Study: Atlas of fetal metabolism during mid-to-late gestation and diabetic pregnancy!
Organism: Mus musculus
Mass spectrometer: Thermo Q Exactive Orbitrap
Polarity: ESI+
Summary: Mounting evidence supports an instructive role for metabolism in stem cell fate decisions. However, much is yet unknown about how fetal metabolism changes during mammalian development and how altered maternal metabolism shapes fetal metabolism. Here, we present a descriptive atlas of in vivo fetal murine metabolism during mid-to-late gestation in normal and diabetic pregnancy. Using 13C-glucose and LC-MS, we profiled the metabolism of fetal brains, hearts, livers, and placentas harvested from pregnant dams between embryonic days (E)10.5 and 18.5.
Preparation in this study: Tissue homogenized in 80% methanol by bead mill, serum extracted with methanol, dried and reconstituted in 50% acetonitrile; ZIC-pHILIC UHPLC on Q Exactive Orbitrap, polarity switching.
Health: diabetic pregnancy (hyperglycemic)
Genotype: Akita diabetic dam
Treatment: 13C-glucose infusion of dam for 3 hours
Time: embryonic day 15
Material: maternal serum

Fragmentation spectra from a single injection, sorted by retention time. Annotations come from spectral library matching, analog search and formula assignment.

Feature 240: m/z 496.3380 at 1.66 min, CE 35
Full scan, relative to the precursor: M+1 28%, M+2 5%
  313.2725  4
  184.0729  100 C5H15NO4P+
  124.9996  6 C2H6O4P+
  104.1071  44 C5H14NO+
  86.0968  12 C5H12N+
  60.0814  2
Call: lysophosphatidylcholine; LPC 16:0; C24H50NO7P; [M+H]+.

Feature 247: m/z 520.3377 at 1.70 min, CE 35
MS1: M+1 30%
  184.0729  100 C5H15NO4P+
  124.9996  6 C2H6O4P+
  104.1071  39 C5H14NO+
  86.0967  13 C5H12N+
  60.0814  2
Call: Fragments are those of a lysophosphatidylcholine. Mass fits LPC 18:2, C26H50NO7P, as [M+H]+. Double-bond position and branching are not determined.

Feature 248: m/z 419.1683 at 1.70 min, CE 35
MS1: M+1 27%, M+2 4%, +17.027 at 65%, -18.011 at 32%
  129.0546  2
  119.0491  100 C8H7O+
  111.0442  2
  83.0495  2
  69.0340  3
Call: The ion is C22H27O8+. Likely class: Benzene and substituted derivatives.
Ranked candidates for C22H26O8 [M+H]+: Cc1ccc(C(=O)OCC(O)C(O)C(O)C(O)COC(=O)c2ccc(C)cc2)cc1 (in silico) (14%); none of these (86%)

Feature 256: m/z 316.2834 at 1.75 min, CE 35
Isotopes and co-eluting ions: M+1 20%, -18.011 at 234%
  245.2259  29 C18H29+ (H9NO3 lost)
  216.1224  86
  176.0917  24
  161.1322  24 C12H17+
  155.1427  33 C10H19O+
  147.1166  32 C11H15+
  141.1272  34 C9H17O+
  137.1319  25 C10H17+
  133.1011  40 C10H13+
  123.1168  72 C9H15+
  121.1012  25 C9H13+
  109.1013  67 C8H13+
  107.0857  27 C8H11+
  102.0916  73
  97.1014  64 C7H13+
  95.0858  100 C7H11+
  83.0859  67 C6H11+
  81.0703  88 C6H9+
  71.0860  54 C5H11+
  69.0705  60 C5H9+
  67.0548  28 C5H7+
  57.0706  25 C4H9+
Call: The ion is C18H38NO3+.

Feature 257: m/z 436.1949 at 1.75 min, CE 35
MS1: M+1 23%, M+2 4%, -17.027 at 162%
  137.0594  2
  135.0438  3
  129.0545  3
  119.0491  100 C8H7O+
  111.0441  2
  69.0340  2
Call: C22H30NO8+; most likely C22H26O8 as [M+NH4]+. No structure assigned. Likely class: Benzene and substituted derivatives.

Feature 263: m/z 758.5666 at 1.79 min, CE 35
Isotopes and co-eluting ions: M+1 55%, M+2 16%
  184.0730  100 C5H15NO4P+
  124.9996  4 C2H6O4P+
  86.0968  9 C5H12N+
Call: [M+H]+ of PC 34:2, C42H80NO8P (rule-based lipid annotation). Only the total of carbons and double bonds is known.

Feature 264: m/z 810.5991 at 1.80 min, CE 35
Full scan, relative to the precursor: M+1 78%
  184.0729  100 C5H15NO4P+
  124.9997  5 C2H6O4P+
  86.0968  9 C5H12N+
Call: Fragments are those of a phosphatidylcholine. Mass fits PC 38:4, C46H84NO8P, as [M+H]+.

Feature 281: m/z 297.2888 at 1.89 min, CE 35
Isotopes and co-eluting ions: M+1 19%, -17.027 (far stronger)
  263.2368  19
  256.2628  29 C16H34NO+ (C2H3N lost)
  245.2265  31
  161.1319  31 C12H17+
  149.1324  21 C11H17+
  147.1166  32 C11H15+
  137.1322  18 C10H17+
  135.1168  23 C10H15+
  133.1009  41 C10H13+
  123.1167  38 C9H15+
  121.1011  30 C9H13+
  119.0853  26 C9H11+
  114.0915  22 C6H12NO+
  109.1013  73 C8H13+
  107.0857  26 C8H11+
  97.1014  41 C7H13+
  95.0858  100 C7H11+
  93.0701  22 C7H9+
  83.0859  55 C6H11+
  81.0703  82 C6H9+
  69.0704  52 C5H9+
  67.0547  38 C5H7+
Call: The ion is C18H37N2O+. Another ion of the same compound would help confirm this.

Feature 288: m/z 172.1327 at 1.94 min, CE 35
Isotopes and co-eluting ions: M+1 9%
  172.1325  8 C9H18NO2+ precursor
  155.1062  25 C9H15O2+ (NH3 lost)
  137.0957  6 C9H13O+ (H2O + NH3 lost)
  119.0856  7 C9H11+ (2 H2O + NH3 lost)
  111.0806  4
  109.1013  100 C8H13+ (CH5NO2 lost)
  95.0859  6 C7H11+ (C2H7NO2 lost)
  93.0699  2
  83.0861  4 C6H11+ (C3H7NO2 lost)
  81.0704  4 C6H9+ (C3H9NO2 lost)
  67.0548  35 C5H7+
  59.0497  2
Call: The ion is C9H18NO2+.

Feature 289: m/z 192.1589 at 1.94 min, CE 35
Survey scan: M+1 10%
  192.1590  85 C9H22NO3+ precursor
  174.1484  100 C9H20NO2+ (H2O lost)
  156.1379  26 C9H18NO+ (2 H2O lost)
  138.1274  3 C9H16N+ (3 H2O lost)
  116.1069  11 C6H14NO+ (C3H8O2 lost)
  114.0915  3 C6H12NO+ (C3H10O2 lost)
  98.0966  23 C6H12N+ (C3H10O3 lost)
  59.0497  3 C3H7O+
Call: C9H21NO3, seen as [M+H]+. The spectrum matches Triisopropanolamine, CC(O)CN(CC(C)O)CC(C)O (MSI level 2).

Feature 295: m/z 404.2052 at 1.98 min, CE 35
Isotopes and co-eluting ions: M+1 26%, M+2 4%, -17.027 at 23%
  331.1296  26
  275.0667  4
  231.0773  4
  175.0152  12
  147.0647  6 C6H11O4+
  129.0544  10 C6H9O3+
  121.0647  56 C8H9O+
  119.0491  6 C8H7O+
  111.0442  7 C6H7O2+
  105.0700  100 C8H9+
  93.0702  9 C7H9+
  85.0287  4
  83.0496  6 C5H7O+
  81.0339  2
  69.0340  11 C4H5O+
Call: C22H30NO6+; most likely C22H26O6 as [M+NH4]+. No structure assigned.
Ranked candidates for C22H26O6 [M+NH4]+: Cc1ccc(C2OC3COC(c4ccc(C)cc4)OC3C(C(O)CO)O2)cc1 (47%); Cc1ccc(C2OCC(C(O)C(O)C3COC(c4ccc(C)cc4)O3)O2)cc1 (9%); Cc1ccccc1C1OC2COC(c3ccccc3C)OC2C(C(O)CO)O1 (4%); Cc1ccc(C2OCC(C3OC(c4ccc(C)cc4)OC3C(O)CO)O2)cc1 (3%); none of these (37%)

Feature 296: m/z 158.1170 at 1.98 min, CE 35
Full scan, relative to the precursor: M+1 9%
  158.1169  2 C8H16NO2+ precursor
  141.0905  17 C8H13O2+ (NH3 lost)
  123.0803  4 C8H11O+ (H2O + NH3 lost)
  97.0650  4 C6H9O+ (C2H7NO lost)
  95.0857  100 C7H11+ (CH5NO2 lost)
  95.0615  2
  81.0702  3
  69.0704  3
  67.0547  3
Call: The ion is C8H16NO2+.
